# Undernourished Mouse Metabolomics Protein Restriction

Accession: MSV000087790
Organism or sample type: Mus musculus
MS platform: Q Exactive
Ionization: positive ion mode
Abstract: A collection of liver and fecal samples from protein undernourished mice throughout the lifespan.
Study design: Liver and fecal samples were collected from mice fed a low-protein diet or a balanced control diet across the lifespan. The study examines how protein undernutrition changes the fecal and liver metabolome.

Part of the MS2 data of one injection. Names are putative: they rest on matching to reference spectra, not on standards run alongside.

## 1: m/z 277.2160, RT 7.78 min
Medium, 10–30 % | 55.055 [C4H7+]; 91.054 [C7H7+]; 133.101 [C10H13+]; 105.070 [C8H9+]; 119.086 [C9H11+]; 109.101 [C8H13+]; 121.101 [C9H13+]; 53.039 [C4H5+]
Tall, > 30 % | 277.216 [C18H29O2+ precursor]; 81.033 [C5H5O+]; 93.070 [C7H9+]; 81.070 [C6H9+]; 151.112 [C10H15O+]; 67.054 [C5H7+]; 79.054 [C6H7+]; 69.070 [C5H9+]; 107.086 [C8H11+]; 95.049 [C6H7O+]
Annotation: Ion formula C18H29O2+; adduct and structure open. Confidence 1.00.

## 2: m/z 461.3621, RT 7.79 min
Short, ≤ 10 % | 151.075 [C9H11O2+]; 191.106 [C12H15O2+]; 119.086 [C9H11+]
Medium, 10–30 % | 81.070 [C6H9+]; 69.070 [C5H9+]; 95.085 [C7H11+]; 425.341 [C29H45O2+ (2 H2O lost)]; 83.085 [C6H11+]; 205.122 [C13H17O2+]; 443.355; 109.101 [C8H13+]; 203.107 [C13H15O2+]; 55.054 [C4H7+]; 67.054 [C5H7+]; 177.090 [C11H13O2+]; 93.070 [C7H9+]
Tall, > 30 % | 165.091 [C10H13O2+]; 149.096 [C10H13O+]
Annotation: Ion formula C29H49O4+; adduct and structure open. Confidence 0.99.

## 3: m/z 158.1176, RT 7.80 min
Short, ≤ 10 % | 70.065 [C4H8N+ (C4H8O2 lost)]; 130.123 [C7H16NO+ (CO lost)]; 83.085
Medium, 10–30 % | 102.055 [C4H8NO2+ (C4H8 lost)]; 69.070 [C5H9+ (C3H7NO2 lost)]; 158.117 [C8H16NO2+ precursor]
Tall, > 30 % | 112.112 [C7H14N+ (CH2O2 lost)]; 86.096 [C5H12N+ (C3H4O2 lost)]; 56.050 [C3H6N+]
Annotation: Likely formula C8H15NO2 ([M+H]+, ion C8H16NO2+). Confidence 0.87.
Possible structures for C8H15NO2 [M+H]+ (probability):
  2-(ethenylamino)-4-methylpentanoic acid, C=CNC(CC(C)C)C(=O)O, p=13%
  2-methyl-4-(2-methylpropyl)-1,3-oxazolidin-5-one, CC(C)CC1NC(C)OC1=O, p=4%
  something else, p=83%

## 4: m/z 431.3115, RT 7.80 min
Medium, 10–30 % | 116.034 [C4H6NO3+]; 298.273 [C18H36NO2+]; 69.070 [C5H9+]; 81.070 [C6H9+]; 151.075 [C9H11O2+]; 95.085 [C7H11+]; 280.264 [C18H34NO+]; 163.072 [C5H11N2O4+]; 67.054 [C5H7+]; 97.101 [C7H13+]; 55.055 [C4H7+]
Tall, > 30 % | 149.096 [C10H13O+]; 145.061 [C5H9N2O3+]; 106.050 [C3H8NO3+]; 150.099; 413.300 [C22H41N2O5+ (H2O lost)]; 326.269 [C19H36NO3+]; 60.045 [C2H6NO+]
Annotation: Likely formula C22H42N2O6 ([M+H]+, ion C22H43N2O6+). Confidence 1.00.
Possible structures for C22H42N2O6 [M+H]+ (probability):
  N-3-hydroxy-13-methyl-hexadecanoyl glycyl-serine, CC(C)CCCCCCCCCCCC(O)CC(=O)NCC(=O)NC(CO)C(=O)O, p=21%
  CCCCCCCCCCCCCCC(O)CC(=O)NCC(=O)NC(CO)C(=O)O (in silico), p=5%
  something else, p=74%

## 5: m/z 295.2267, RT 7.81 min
Medium, 10–30 % | 107.086 [C8H11+]; 55.054 [C4H7+]; 95.085 [C7H11+]; 105.070 [C8H9+]; 133.101 [C10H13+]; 91.054 [C7H7+]; 83.049 [C5H7O+]; 53.039 [C4H5+]; 109.101 [C8H13+]
Tall, > 30 % | 277.216 [C18H29O2+ (H2O lost)]; 81.033 [C5H5O+]; 67.054 [C5H7+]; 81.070 [C6H9+]; 69.070 [C5H9+]; 95.049 [C6H7O+]; 151.112 [C10H15O+]; 79.054 [C6H7+]; 93.070 [C7H9+]
Annotation: Ion formula C18H31O3+; adduct and structure open. Confidence 1.00.

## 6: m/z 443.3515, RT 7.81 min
Short, ≤ 10 % | 107.085 [C8H11+]; 123.117 [C9H15+]; 137.096 [C9H13O+]; 177.091 [C11H13O2+]; 121.101 [C9H13+]
Medium, 10–30 % | 81.070 [C6H9+]; 95.085 [C7H11+]; 443.356 [C29H47O3+ precursor]; 109.101 [C8H13+]; 425.338; 67.054 [C5H7+]; 55.054 [C4H7+]; 205.122 [C13H17O2+]; 151.075 [C9H11O2+]; 83.085 [C6H11+]
Tall, > 30 % | 165.091 [C10H13O2+]; 149.096 [C10H13O+]; 69.070 [C5H9+]
Annotation: Ion formula C29H47O3+; adduct and structure open. Likely class: Prenol lipids. Confidence 1.00.

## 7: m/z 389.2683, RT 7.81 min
Short, ≤ 10 % | 203.107 [C13H15O2+]; 109.101 [C8H13+]; 137.096 [C9H13O+]; 163.112 [C11H15O+]; 107.086 [C8H11+]
Medium, 10–30 % | 371.257 [C24H35O3+ (H2O lost)]; 151.075 [C9H11O2+]; 69.070 [C5H9+]; 389.267 [C24H37O4+ precursor]; 149.096 [C10H13O+]; 205.122 [C13H17O2+]; 55.054 [C4H7+]; 177.091 [C11H13O2+]; 81.070 [C6H9+]; 191.106 [C12H15O2+]; 95.086 [C7H11+]; 343.262 [C23H35O2+ (CH2O2 lost)]
Tall, > 30 % | 165.091 [C10H13O2+]
Annotation: Ion formula C24H37O4+; adduct and structure open. Likely class: Prenol lipids. Confidence 1.00.

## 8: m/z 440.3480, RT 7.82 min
Short, ≤ 10 % | 97.101 [C7H13+]; 109.101 [C8H13+]; 135.117 [C10H15+]; 265.252
Medium, 10–30 % | 81.070 [C6H9+]; 69.070 [C5H9+]; 115.087 [C5H11N2O+]; 95.085 [C7H11+]; 67.054 [C5H7+]; 114.055 [C5H8NO2+]; 83.085 [C6H11+]; 55.054 [C4H7+]; 93.070 [C7H9+]; 121.101 [C9H13+]
Tall, > 30 % | 159.076 [C6H11N2O3+]; 70.065 [C4H8N+]; 113.071 [C5H9N2O+]; 423.321
Annotation: [M+H]+ of FA 18:1 amide of citrulline, C24H45N3O4; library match, given at the level the spectrum supports. The chain is known only by its carbons and double bonds.

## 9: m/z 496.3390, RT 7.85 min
Short, ≤ 10 % | 478.330 [C24H49NO6P+ (H2O lost)]; 71.073; 149.096; 57.070; 98.984; 81.070; 313.274; 71.085; 95.086
Medium, 10–30 % | 125.000 [C2H6O4P+]; 60.081 [C3H10N+]
Tall, > 30 % | 104.107 [C5H14NO+]; 184.073 [C5H15NO4P+]; 86.096 [C5H12N+]; 496.339 [C24H51NO7P+ precursor]
Annotation: [M+H]+ of LPC 16:0, C24H50NO7P (rule-based lipid annotation).

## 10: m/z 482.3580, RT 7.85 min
Short, ≤ 10 % | 71.073; 98.984; 123.080
Medium, 10–30 % | 86.096 [C5H12N+]; 151.075; 125.000 [C2H6O4P+]; 184.073 [C5H15NO4P+]; 60.081 [C3H10N+]
Tall, > 30 % | 104.107 [C5H14NO+]; 482.359 [C24H53NO6P+ precursor]
Annotation: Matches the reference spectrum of LPC O-16:0: C24H52NO6P, ion [M+H]+.

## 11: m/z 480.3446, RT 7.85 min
Short, ≤ 10 % | 71.073; 240.099 [C8H19NO5P+]; 98.984 [H4O4P+]; 81.070 [C6H9+]; 69.070 [C5H9+]; 149.096 [C10H13O+]; 95.085 [C7H11+]; 67.054; 83.085; 93.070
Medium, 10–30 % | 165.091 [C10H13O2+]; 60.081 [C3H10N+]; 181.026 [C5H10O5P+]
Tall, > 30 % | 480.344 [C24H51NO6P+ precursor]; 104.107 [C5H14NO+]; 86.096 [C5H12N+]; 125.000 [C2H6O4P+]; 184.073 [C5H15NO4P+]
Annotation: Ion formula C24H51NO6P+; adduct and structure open. Confidence 1.00.

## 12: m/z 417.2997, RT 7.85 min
Short, ≤ 10 % | 55.054 [C4H7+]; 107.086 [C8H11+]; 137.096 [C9H13O+]; 121.101 [C9H13+]; 93.070 [C7H9+]
Medium, 10–30 % | 399.288 [C26H39O3+ (H2O lost)]; 81.070 [C6H9+]; 149.096 [C10H13O+]; 417.299 [C26H41O4+ precursor]; 177.091 [C11H13O2+]; 95.085 [C7H11+]; 69.070 [C5H9+]; 205.122 [C13H17O2+]; 109.101 [C8H13+]; 137.060 [C8H9O2+]; 191.106 [C12H15O2+]; 203.106 [C13H15O2+]
Tall, > 30 % | 165.091 [C10H13O2+]
Annotation: Ion formula C26H41O4+; adduct and structure open. Confidence 1.00.

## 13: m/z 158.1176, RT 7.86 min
Short, ≤ 10 % | 70.065 [C4H8N+ (C4H8O2 lost)]; 130.123 [C7H16NO+ (CO lost)]; 83.085
Medium, 10–30 % | 102.055 [C4H8NO2+ (C4H8 lost)]; 69.070 [C5H9+ (C3H7NO2 lost)]; 158.117 [C8H16NO2+ precursor]
Tall, > 30 % | 112.112 [C7H14N+ (CH2O2 lost)]; 56.050 [C3H6N+]; 86.096 [C5H12N+ (C3H4O2 lost)]
Annotation: Likely formula C8H15NO2 ([M+H]+, ion C8H16NO2+). Confidence 0.87.
Possible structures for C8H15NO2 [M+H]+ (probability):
  2-(ethenylamino)-4-methylpentanoic acid, C=CNC(CC(C)C)C(=O)O, p=13%
  2-methyl-4-(2-methylpropyl)-1,3-oxazolidin-5-one, CC(C)CC1NC(C)OC1=O, p=4%
  something else, p=83%

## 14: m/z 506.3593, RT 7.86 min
Short, ≤ 10 % | 98.984 [H4O4P+]; 240.099 [C8H19NO5P+]; 355.262 [C24H35O2+]; 81.070 [C6H9+]; 95.085; 67.054; 373.273; 69.070; 57.034; 58.065
Medium, 10–30 % | 60.081 [C3H10N+]; 71.073; 181.026 [C5H10O5P+]
Tall, > 30 % | 104.107 [C5H14NO+]; 506.360 [C26H53NO6P+ precursor]; 86.096 [C5H12N+]; 125.000 [C2H6O4P+]; 184.073 [C5H15NO4P+]
Annotation: Likely formula C26H52NO6P ([M+H]+, ion C26H53NO6P+). Likely class: Glycerophospholipids. Confidence 0.94.

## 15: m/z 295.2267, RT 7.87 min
Medium, 10–30 % | 107.085 [C8H11+]; 55.054 [C4H7+]; 105.070 [C8H9+]; 91.054 [C7H7+]; 133.101 [C10H13+]; 95.085 [C7H11+]; 83.049 [C5H7O+]; 53.039 [C4H5+]; 161.133 [C12H17+]
Tall, > 30 % | 277.216 [C18H29O2+ (H2O lost)]; 81.033 [C5H5O+]; 95.049 [C6H7O+]; 67.054 [C5H7+]; 69.070 [C5H9+]; 81.070 [C6H9+]; 79.054 [C6H7+]; 93.070 [C7H9+]; 151.112 [C10H15O+]
Annotation: Ion formula C18H31O3+; adduct and structure open. Confidence 1.00.

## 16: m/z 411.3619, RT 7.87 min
Short, ≤ 10 % | 69.070 [C5H9+]; 109.101 [C8H13+]; 93.070 [C7H9+]; 411.362 [C29H47O+ precursor]; 121.101; 67.054; 55.054; 189.128; 83.086; 105.070; 123.117
Medium, 10–30 % | 81.070 [C6H9+]; 95.086 [C7H11+]
Tall, > 30 % | 149.096 [C10H13O+]
Annotation: Ion formula C29H47O+; adduct and structure open. Confidence 0.92.

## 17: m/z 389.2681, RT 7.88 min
Short, ≤ 10 % | 107.086 [C8H11+]; 95.086 [C7H11+]; 109.101 [C8H13+]; 137.096 [C9H13O+]; 93.070 [C7H9+]; 121.101 [C9H13+]
Medium, 10–30 % | 371.257 [C24H35O3+ (H2O lost)]; 389.268 [C24H37O4+ precursor]; 149.096 [C10H13O+]; 151.075 [C9H11O2+]; 205.122 [C13H17O2+]; 69.070 [C5H9+]; 81.070 [C6H9+]; 177.090 [C11H13O2+]; 203.106 [C13H15O2+]; 55.054 [C4H7+]; 343.261
Tall, > 30 % | 165.091 [C10H13O2+]
Annotation: Ion formula C24H37O4+; adduct and structure open. Confidence 1.00.

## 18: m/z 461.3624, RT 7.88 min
Short, ≤ 10 % | 425.342 [C29H45O2+ (2 H2O lost)]; 83.086 [C6H11+]; 137.096 [C9H13O+]; 203.107 [C13H15O2+]; 123.117 [C9H15+]; 93.070 [C7H9+]; 191.106 [C12H15O2+]; 177.091 [C11H13O2+]
Medium, 10–30 % | 149.096 [C10H13O+]; 81.070 [C6H9+]; 95.085 [C7H11+]; 69.070 [C5H9+]; 443.355; 109.101 [C8H13+]; 67.054 [C5H7+]; 205.122 [C13H17O2+]; 55.054 [C4H7+]
Tall, > 30 % | 165.091 [C10H13O2+]
Annotation: Ion formula C29H49O4+; adduct and structure open. Confidence 1.00.

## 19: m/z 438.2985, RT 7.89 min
Short, ≤ 10 % | 83.085 [C6H11+]
Medium, 10–30 % | 84.081 [C5H10N+]; 70.065; 159.076; 81.070 [C6H9+]; 67.054; 55.054; 69.070; 113.071; 95.086 [C7H11+]; 57.070; 155.010 [C3H8O5P+]; 421.303; 98.984 [H4O4P+]
Tall, > 30 % | 266.284 [C18H36N+]; 438.297 [C21H45NO6P+ precursor]; 284.294 [C18H38NO+]; 420.286 [C21H43NO5P+ (H2O lost)]
Annotation: Tentative: LPE O-16:1 (C21H44NO6P, [M+H]+).

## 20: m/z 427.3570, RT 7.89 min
Short, ≤ 10 % | 81.070 [C6H9+]; 95.085 [C7H11+]; 137.096 [C9H13O+]; 121.101 [C9H13+]; 109.101 [C8H13+]; 69.070 [C5H9+]; 67.054 [C5H7+]; 93.070 [C7H9+]; 427.357 [C29H47O2+ precursor]; 83.085; 119.086; 55.055; 123.117; 79.054; 97.101
Medium, 10–30 % | 205.122 [C13H17O2+]
Tall, > 30 % | 149.096 [C10H13O+]; 165.091 [C10H13O2+]
Annotation: Ion formula C29H47O2+; adduct and structure open. Confidence 1.00.

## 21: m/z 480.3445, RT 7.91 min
Short, ≤ 10 % | 67.054 [C5H7+]; 71.073; 137.096 [C9H13O+]; 443.352
Medium, 10–30 % | 184.073 [C5H15NO4P+]; 81.070 [C6H9+]; 60.081 [C3H10N+]; 166.094; 149.096 [C10H13O+]; 444.356; 95.085 [C7H11+]; 181.026 [C5H10O5P+]; 69.070 [C5H9+]
Tall, > 30 % | 165.091 [C10H13O2+]; 480.344 [C24H51NO6P+ precursor]; 104.107 [C5H14NO+]; 86.096 [C5H12N+]; 125.000 [C2H6O4P+]
Annotation: Likely formula C24H50NO6P ([M+H]+, ion C24H51NO6P+). Confidence 0.97.

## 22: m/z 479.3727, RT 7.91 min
Short, ≤ 10 % | 67.054 [C5H7+]; 205.122 [C13H17O2+]; 137.096 [C9H13O+]; 163.111 [C11H15O+]; 177.091 [C11H13O2+]; 425.342 [C29H45O2+ (3 H2O lost)]; 55.054 [C4H7+]; 123.117 [C9H15+]; 83.085 [C6H11+]; 191.106 [C12H15O2+]; 57.070 [C4H9+]
Medium, 10–30 % | 443.351 [C29H47O3+ (2 H2O lost)]; 81.070 [C6H9+]; 95.085 [C7H11+]; 109.101 [C8H13+]; 149.096 [C10H13O+]; 69.070 [C5H9+]
Tall, > 30 % | 165.091 [C10H13O2+]
Annotation: Ion formula C29H51O5+; adduct and structure open. Confidence 1.00.

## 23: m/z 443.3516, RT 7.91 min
Short, ≤ 10 % | 137.096 [C9H13O+]; 205.122 [C13H17O2+]; 69.070 [C5H9+]; 177.091 [C11H13O2+]; 67.054 [C5H7+]; 136.076; 182.081; 55.054 [C4H7+]; 191.106 [C12H15O2+]; 123.117 [C9H15+]; 425.339 [C29H45O2+ (H2O lost)]
Medium, 10–30 % | 81.070 [C6H9+]; 443.351 [C29H47O3+ precursor]; 149.096 [C10H13O+]; 95.085 [C7H11+]; 109.101 [C8H13+]; 163.112 [C11H15O+]
Tall, > 30 % | 165.091 [C10H13O2+]
Annotation: Ion formula C29H47O3+; adduct and structure open. Confidence 1.00.

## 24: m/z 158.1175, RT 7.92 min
Short, ≤ 10 % | 70.065 [C4H8N+ (C4H8O2 lost)]; 130.123 [C7H16NO+ (CO lost)]; 55.054; 83.085
Medium, 10–30 % | 102.055 [C4H8NO2+ (C4H8 lost)]; 69.070 [C5H9+ (C3H7NO2 lost)]; 158.117 [C8H16NO2+ precursor]
Tall, > 30 % | 112.112 [C7H14N+ (CH2O2 lost)]; 56.050 [C3H6N+]; 86.096 [C5H12N+ (C3H4O2 lost)]
Annotation: Likely formula C8H15NO2 ([M+H]+, ion C8H16NO2+). Confidence 0.87.
Possible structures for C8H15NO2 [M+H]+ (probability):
  2-(ethenylamino)-4-methylpentanoic acid, C=CNC(CC(C)C)C(=O)O, p=13%
  2-methyl-4-(2-methylpropyl)-1,3-oxazolidin-5-one, CC(C)CC1NC(C)OC1=O, p=4%
  something else, p=83%

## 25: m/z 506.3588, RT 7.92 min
Short, ≤ 10 % | 98.984 [H4O4P+]; 355.262; 81.070 [C6H9+]; 240.100 [C8H19NO5P+]; 373.272 [C24H37O3+]; 95.085 [C7H11+]; 67.054 [C5H7+]; 93.070; 91.054; 69.070
Medium, 10–30 % | 60.081 [C3H10N+]; 71.073; 181.026 [C5H10O5P+]
Tall, > 30 % | 104.107 [C5H14NO+]; 506.360 [C26H53NO6P+ precursor]; 86.096 [C5H12N+]; 125.000 [C2H6O4P+]; 184.073 [C5H15NO4P+]
Annotation: Likely formula C26H52NO6P ([M+H]+, ion C26H53NO6P+). Likely class: Glycerophospholipids. Confidence 0.93.

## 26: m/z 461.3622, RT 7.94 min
Short, ≤ 10 % | 137.096 [C9H13O+]; 205.122 [C13H17O2+]; 163.112 [C11H15O+]; 67.054 [C5H7+]; 69.070 [C5H9+]; 177.091 [C11H13O2+]; 55.054 [C4H7+]; 123.117 [C9H15+]; 191.107 [C12H15O2+]; 425.341 [C29H45O2+ (2 H2O lost)]; 83.085 [C6H11+]; 107.085 [C8H11+]
Medium, 10–30 % | 81.070 [C6H9+]; 443.351 [C29H47O3+ (H2O lost)]; 95.085 [C7H11+]; 149.096 [C10H13O+]; 109.101 [C8H13+]
Tall, > 30 % | 165.091 [C10H13O2+]
Annotation: Ion formula C29H49O4+; adduct and structure open. Confidence 1.00.

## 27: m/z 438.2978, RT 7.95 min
Short, ≤ 10 % | 69.070; 98.984 [H4O4P+]; 57.070; 81.070 [C6H9+]; 70.065; 364.260 [C18H39NO4P+ (C3H6O2 lost)]; 83.085 [C6H11+]; 67.054; 95.086 [C7H11+]; 56.050; 71.085
Medium, 10–30 % | 84.081 [C5H10N+]; 55.054; 155.010 [C3H8O5P+]
Tall, > 30 % | 266.284 [C18H36N+]; 438.297 [C21H45NO6P+ precursor]; 284.294 [C18H38NO+]; 420.286 [C21H43NO5P+ (H2O lost)]
Annotation: [M+H]+ of C21H44NO6P. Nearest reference: LPE O-16:1; the fit is partial. The chain is known only by its carbons and double bonds.

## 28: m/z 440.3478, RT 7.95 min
Short, ≤ 10 % | 93.070 [C7H9+]; 135.117 [C10H15+]; 109.101 [C8H13+]; 107.085 [C8H11+]; 57.070 [C4H9+]
Medium, 10–30 % | 115.086 [C5H11N2O+]; 69.070 [C5H9+]; 81.070 [C6H9+]; 83.085 [C6H11+]; 67.054 [C5H7+]; 95.085 [C7H11+]; 55.054 [C4H7+]; 114.055 [C5H8NO2+]; 121.101 [C9H13+]
Tall, > 30 % | 159.076 [C6H11N2O3+]; 70.065 [C4H8N+]; 113.071 [C5H9N2O+]; 423.321
Annotation: FA 18:1 amide of citrulline, C24H45N3O4, [M+H]+ (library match).

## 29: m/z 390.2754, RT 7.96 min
Short, ≤ 10 % | 344.271 [C21H34N3O+ (CH2O2 lost)]; 205.122 [C13H17O2+]; 109.101 [C8H13+]; 149.096 [C10H13O+]; 166.095; 93.070; 151.075; 107.085; 95.085; 177.091; 81.070
Medium, 10–30 % | 137.096 [C9H13O+]; 372.264 [C22H34N3O2+ (H2O lost)]; 121.064 [C8H9O+]; 136.088 [C9H12O+•]
Tall, > 30 % | 165.091 [C10H13O2+]; 390.275 [C22H36N3O3+ precursor]; 164.083 [C10H12O2+•]
Annotation: Ion C22H36N3O3+; neutral C22H35N3O3, RDBE 7; structure open.
